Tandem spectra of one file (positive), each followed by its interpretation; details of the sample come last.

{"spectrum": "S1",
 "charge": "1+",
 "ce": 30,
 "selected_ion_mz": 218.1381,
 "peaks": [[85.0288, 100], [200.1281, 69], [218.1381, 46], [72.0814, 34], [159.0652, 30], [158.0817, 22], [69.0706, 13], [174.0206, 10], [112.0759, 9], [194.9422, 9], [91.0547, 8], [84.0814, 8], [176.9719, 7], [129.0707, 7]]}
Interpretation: Ion formula C10H20NO4+; adduct and structure open. Class: Fatty Acyls. Confidence 1.00. Retention time: 279 s.

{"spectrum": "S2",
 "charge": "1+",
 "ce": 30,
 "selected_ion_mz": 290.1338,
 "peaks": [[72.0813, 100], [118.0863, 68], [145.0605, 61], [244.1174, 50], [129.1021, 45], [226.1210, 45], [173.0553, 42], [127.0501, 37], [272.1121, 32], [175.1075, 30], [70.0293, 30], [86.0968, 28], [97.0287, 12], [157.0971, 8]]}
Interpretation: Likely formula C11H19N3O6 ([M+H]+, ion C11H20N3O6+). Confidence 0.96. Retention time: 319 s.
Structure candidates for C11H19N3O6 [M+H]+, most likely first: Asp-Gly-Val, CC(C)C(NC(=O)CNC(=O)C(N)CC(=O)O)C(=O)O, p=0.14; CC(C)C(NC(=O)CNC(=O)CC(N)C(=O)O)C(=O)O (in silico), p=0.04; none of these, p=0.82

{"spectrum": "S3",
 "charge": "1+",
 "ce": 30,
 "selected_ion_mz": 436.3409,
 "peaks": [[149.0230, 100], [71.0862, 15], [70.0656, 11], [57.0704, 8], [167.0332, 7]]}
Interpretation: Likely formula C26H42O4 ([M+NH4]+, ion C26H46NO4+). Class: Benzene and substituted derivatives. Confidence 0.99. Retention time: 310 s.

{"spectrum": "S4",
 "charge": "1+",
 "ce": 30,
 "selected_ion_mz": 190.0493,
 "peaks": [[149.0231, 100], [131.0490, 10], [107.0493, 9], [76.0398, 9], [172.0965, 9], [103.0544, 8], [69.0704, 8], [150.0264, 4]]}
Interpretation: Ion formula C10H8NO3+; adduct and structure open. This ion alone may not settle the call. Confidence 0.95. Retention time: 350 s.

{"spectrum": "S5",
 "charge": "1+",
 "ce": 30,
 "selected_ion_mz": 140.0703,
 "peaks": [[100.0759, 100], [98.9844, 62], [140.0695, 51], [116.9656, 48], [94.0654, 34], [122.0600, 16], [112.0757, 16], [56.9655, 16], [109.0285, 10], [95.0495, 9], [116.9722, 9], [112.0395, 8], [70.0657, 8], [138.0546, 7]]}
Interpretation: Ion formula C7H10NO2+; adduct and structure open. Confidence 0.94. Retention time: 319 s.

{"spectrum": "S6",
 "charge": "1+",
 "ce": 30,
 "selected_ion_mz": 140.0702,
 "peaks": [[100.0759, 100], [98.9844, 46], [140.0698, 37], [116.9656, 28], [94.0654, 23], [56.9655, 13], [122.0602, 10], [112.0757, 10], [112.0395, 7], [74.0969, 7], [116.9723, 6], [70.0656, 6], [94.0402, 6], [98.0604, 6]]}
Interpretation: Ion formula C7H10NO2+; adduct and structure open. Confidence 0.94. Retention time: 342 s.

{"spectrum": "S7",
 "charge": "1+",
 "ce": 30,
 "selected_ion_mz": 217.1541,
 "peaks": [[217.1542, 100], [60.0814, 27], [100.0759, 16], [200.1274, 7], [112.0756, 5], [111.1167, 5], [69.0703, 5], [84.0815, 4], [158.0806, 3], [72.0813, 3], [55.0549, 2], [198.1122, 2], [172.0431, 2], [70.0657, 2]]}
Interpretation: Ion formula C10H21N2O3+; adduct and structure open. Class: Carboxylic acids and derivatives. Confidence 1.00. Retention time: 314 s.

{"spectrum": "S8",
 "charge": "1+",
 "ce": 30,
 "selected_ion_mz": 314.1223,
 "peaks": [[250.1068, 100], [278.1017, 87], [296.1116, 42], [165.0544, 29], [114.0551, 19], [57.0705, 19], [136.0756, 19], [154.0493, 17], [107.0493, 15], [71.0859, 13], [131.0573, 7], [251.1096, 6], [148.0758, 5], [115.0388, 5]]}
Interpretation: Likely formula C14H19NO7 ([M+H]+, ion C14H20NO7+). Class: Carboxylic acids and derivatives. Confidence 0.98. Retention time: 244 s.
Structure candidates for C14H19NO7 [M+H]+, most likely first: O=C(O)C(Cc1ccc(O)cc1)NCC1(O)OCC(O)C1O (in silico), p=0.08; O=C(O)C(Cc1ccc(O)cc1)NCC(=O)C(O)C(O)CO (in silico), p=0.04; none of these, p=0.88

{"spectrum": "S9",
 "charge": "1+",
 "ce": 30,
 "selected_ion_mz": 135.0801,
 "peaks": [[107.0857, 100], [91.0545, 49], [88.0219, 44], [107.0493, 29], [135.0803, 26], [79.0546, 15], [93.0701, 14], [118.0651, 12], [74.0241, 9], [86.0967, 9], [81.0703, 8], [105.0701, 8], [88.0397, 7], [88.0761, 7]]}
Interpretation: Ion formula C9H11O+; adduct and structure open. Confidence 1.00. Retention time: 290 s.

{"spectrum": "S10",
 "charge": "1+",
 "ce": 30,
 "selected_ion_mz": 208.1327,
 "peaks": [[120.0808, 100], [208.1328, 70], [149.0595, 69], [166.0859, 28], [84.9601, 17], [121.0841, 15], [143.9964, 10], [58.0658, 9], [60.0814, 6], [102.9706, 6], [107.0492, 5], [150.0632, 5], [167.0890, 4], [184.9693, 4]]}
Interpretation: Ion formula C12H18NO2+; adduct and structure open. Confidence 0.93. Retention time: 353 s.

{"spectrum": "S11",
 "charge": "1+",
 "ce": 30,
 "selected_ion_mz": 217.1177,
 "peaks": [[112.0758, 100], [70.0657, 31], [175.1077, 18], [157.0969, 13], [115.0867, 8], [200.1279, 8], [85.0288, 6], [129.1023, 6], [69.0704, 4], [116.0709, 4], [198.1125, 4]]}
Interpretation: 2,5-Bis(acetylamino)pentanoic acid, C9H16N2O4, [M+H]+, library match (level 2). SMILES C(C)(=O)NC(CCCNC(C)=O)C(=O)O. Retention time: 302 s.

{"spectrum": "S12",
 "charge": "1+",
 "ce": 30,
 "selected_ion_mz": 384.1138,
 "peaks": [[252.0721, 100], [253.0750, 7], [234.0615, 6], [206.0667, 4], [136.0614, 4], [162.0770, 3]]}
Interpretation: Neutral formula C14H17N5O8 ([M+H]+); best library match S-N6-succinyladenosine, SMILES C1(O)C(CO)OC(n2cnc3c(NC(CC(=O)O)C(=O)O)ncnc32)C1O. Retention time: 355 s.

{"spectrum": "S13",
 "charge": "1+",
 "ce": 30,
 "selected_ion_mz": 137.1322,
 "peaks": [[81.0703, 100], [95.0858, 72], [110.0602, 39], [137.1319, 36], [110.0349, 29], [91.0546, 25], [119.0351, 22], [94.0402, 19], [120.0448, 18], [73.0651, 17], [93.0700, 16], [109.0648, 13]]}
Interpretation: Ion formula C10H17+; adduct and structure open. Confidence 1.00. Retention time: 291 s.

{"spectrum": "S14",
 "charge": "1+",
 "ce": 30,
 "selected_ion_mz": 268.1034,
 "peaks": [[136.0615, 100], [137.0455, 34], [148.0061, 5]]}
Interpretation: [M+H]+ of C10H13N5O4: Adenosine, Nc1ncnc2c1ncn2C1OC(CO)C(O)C1O. Class: Purine nucleosides. Confidence 0.92. Retention time: 309 s.
Structure candidates for C10H13N5O4 [M+H]+, most likely first: Adenosine, Nc1ncnc2c1ncn2C1OC(CO)C(O)C1O, p=0.92; none of these, p=0.08

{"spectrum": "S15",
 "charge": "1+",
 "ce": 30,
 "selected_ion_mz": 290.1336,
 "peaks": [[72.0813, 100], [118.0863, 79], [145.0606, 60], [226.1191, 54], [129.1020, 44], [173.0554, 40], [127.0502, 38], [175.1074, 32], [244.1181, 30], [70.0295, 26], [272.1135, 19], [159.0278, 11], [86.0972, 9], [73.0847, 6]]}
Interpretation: Likely formula C11H19N3O6 ([M+H]+, ion C11H20N3O6+). Confidence 0.97. Retention time: 296 s.
Structure candidates for C11H19N3O6 [M+H]+, most likely first: Asp-Gly-Val, CC(C)C(NC(=O)CNC(=O)C(N)CC(=O)O)C(=O)O, p=0.14; CC(C)C(NC(=O)CNC(=O)CC(N)C(=O)O)C(=O)O (in silico), p=0.04; none of these, p=0.82

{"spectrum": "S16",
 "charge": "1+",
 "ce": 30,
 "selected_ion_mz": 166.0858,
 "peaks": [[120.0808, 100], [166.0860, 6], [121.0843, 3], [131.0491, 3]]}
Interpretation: Ion formula C9H12NO2+; adduct and structure open. Confidence 1.00. Retention time: 349 s.

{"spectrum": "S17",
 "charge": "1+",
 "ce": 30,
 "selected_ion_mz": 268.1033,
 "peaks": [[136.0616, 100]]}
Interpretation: Ion formula C10H14N5O4+; adduct and structure open. Confidence 0.99. Retention time: 260 s.
Structure candidates for C10H13N5O4 [M+H]+, most likely first: 2-(hydroxymethyl)-5-(2-imino-1H-purin-9-yl)oxolane-3,4-diol, N=c1nc2c(c[nH]1)ncn2C1OC(CO)C(O)C1O, p=0.08; Adenosine, Nc1ncnc2c1ncn2C1OC(CO)C(O)C1O, p=0.05; Nc1nncc2c1ncn2C1OC(CO)C(O)C1O, p=0.04; 2-(6-aminopurin-9-yl)oxane-3,4,5-triol, Nc1ncnc2c1ncn2C1OCC(O)C(O)C1O, p=0.03; none of these, p=0.80

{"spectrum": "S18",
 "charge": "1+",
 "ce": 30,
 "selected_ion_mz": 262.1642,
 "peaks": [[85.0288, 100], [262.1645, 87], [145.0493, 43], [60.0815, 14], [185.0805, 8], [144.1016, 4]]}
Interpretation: Level 3: CAR 5:0;O | C12H23NO5 | [M+H]+. The places of the oxygens and of any double bond are not determined. Retention time: 274 s.

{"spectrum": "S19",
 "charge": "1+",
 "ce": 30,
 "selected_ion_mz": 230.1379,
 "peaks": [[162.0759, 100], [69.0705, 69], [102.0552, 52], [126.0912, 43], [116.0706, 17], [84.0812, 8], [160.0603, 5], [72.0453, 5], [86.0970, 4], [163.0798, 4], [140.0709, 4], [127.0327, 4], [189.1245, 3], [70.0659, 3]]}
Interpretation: Ion formula C11H20NO4+; adduct and structure open. Confidence 0.99. Retention time: 348 s.

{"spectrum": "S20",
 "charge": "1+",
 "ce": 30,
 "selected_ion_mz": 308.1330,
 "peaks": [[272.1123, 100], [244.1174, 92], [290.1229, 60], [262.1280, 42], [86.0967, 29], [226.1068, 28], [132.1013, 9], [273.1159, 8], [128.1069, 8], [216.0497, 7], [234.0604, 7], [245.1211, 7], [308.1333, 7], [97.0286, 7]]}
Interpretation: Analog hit: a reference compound | CC(C)CC(NC(C=O)C(O)C(O)C(O)CO)C(=O)O | [M+H]+ | delta +13.9793 | +O -H2. 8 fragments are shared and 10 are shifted. Ion C12H22NO8+, neutral C12H21NO8. Treat the relationship as a lead only. Retention time: 307 s.

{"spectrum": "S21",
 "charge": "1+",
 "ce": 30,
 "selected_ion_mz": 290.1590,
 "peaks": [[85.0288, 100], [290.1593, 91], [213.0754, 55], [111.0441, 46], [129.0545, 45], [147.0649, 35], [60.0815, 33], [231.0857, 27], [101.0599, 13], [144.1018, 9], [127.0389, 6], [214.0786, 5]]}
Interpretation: C13H23NO6, seen as [M+H]+: CAR 6:1;O2. Only the carbons, unsaturation and extra oxygens of the chain are known. Retention time: 347 s.

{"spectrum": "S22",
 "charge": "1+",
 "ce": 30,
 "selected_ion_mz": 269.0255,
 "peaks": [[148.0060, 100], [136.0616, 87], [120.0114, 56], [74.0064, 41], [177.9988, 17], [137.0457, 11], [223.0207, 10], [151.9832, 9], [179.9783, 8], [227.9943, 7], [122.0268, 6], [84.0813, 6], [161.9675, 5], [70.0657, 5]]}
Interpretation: Likely formula C7H12N2O5S2 ([M+H]+, ion C7H13N2O5S2+). Class: Carboxylic acids and derivatives. Confidence 0.96. Retention time: 328 s.
Structure candidates for C7H12N2O5S2 [M+H]+, most likely first: NC(CSSCC(NC=O)C(=O)O)C(=O)O (in silico), p=0.16; none of these, p=0.84

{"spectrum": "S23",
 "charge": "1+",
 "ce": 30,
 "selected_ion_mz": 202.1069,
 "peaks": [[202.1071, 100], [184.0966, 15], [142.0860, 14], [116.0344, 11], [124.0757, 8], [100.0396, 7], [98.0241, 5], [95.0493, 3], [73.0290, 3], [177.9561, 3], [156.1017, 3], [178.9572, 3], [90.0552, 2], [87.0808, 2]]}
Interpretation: Ion formula C9H16NO4+; adduct and structure open. Class: Organooxygen compounds. Confidence 1.00. Retention time: 298 s.

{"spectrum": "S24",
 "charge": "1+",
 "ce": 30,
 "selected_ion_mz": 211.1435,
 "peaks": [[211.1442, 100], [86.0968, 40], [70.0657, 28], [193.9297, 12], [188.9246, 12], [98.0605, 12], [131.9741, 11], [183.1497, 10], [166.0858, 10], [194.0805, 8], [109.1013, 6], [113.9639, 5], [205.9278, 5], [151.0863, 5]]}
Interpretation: Ion formula C11H19N2O2+; adduct and structure open. Class: Carboxylic acids and derivatives. Confidence 0.98. Retention time: 251 s.

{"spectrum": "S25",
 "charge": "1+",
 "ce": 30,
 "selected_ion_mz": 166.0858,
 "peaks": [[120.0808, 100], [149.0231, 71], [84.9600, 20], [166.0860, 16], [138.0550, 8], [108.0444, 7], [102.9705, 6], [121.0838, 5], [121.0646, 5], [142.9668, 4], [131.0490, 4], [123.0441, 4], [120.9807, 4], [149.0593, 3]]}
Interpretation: Ion formula C9H12NO2+; adduct and structure open. Possibly formed in the source. Confidence 1.00. Retention time: 302 s.

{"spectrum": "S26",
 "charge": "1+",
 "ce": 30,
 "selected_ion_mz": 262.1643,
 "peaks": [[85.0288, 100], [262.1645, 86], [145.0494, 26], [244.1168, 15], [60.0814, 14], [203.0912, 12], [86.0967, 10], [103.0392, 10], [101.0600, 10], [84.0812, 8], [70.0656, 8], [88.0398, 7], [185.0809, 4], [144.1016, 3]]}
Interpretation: [M+H]+ of CAR 5:0;O, C12H23NO5 (rule-based lipid annotation). Retention time: 312 s.

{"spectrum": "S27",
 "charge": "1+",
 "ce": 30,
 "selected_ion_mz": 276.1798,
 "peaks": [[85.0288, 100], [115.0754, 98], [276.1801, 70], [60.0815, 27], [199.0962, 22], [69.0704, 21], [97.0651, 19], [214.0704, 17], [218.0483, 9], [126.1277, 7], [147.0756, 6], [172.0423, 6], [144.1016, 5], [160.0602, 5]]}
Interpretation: Lipid: CAR 6:0;O (C13H25NO5, [M+H]+). Retention time: 347 s.

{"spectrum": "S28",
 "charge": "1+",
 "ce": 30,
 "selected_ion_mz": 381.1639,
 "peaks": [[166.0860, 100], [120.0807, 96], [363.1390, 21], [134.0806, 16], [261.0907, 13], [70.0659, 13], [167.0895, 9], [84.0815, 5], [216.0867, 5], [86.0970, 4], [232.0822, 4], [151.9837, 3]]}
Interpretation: No confident match or formula. Retention time: 343 s.

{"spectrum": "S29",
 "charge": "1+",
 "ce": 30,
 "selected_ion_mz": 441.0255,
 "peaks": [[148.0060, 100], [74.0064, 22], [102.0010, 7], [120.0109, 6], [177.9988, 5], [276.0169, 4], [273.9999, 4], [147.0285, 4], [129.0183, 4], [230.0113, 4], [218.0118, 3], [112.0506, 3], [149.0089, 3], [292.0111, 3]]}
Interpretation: No annotation. Retention time: 306 s.

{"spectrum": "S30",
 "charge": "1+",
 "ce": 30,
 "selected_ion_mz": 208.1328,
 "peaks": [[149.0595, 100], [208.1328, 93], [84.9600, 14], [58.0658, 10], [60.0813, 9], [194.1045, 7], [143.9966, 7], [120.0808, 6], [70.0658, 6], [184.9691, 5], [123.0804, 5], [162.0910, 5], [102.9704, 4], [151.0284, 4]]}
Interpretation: Ion formula C12H18NO2+; adduct and structure open. Confidence 1.00. Retention time: 329 s.

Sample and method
Organism: Mus musculus
Instrument: Thermo Q Exactive Orbitrap
Method: positive mode
Time: day 21 after surgery
Material: kidney
Strain: C57BL/6
Treatment: unilateral ischemia-reperfusion (UIR)
Project: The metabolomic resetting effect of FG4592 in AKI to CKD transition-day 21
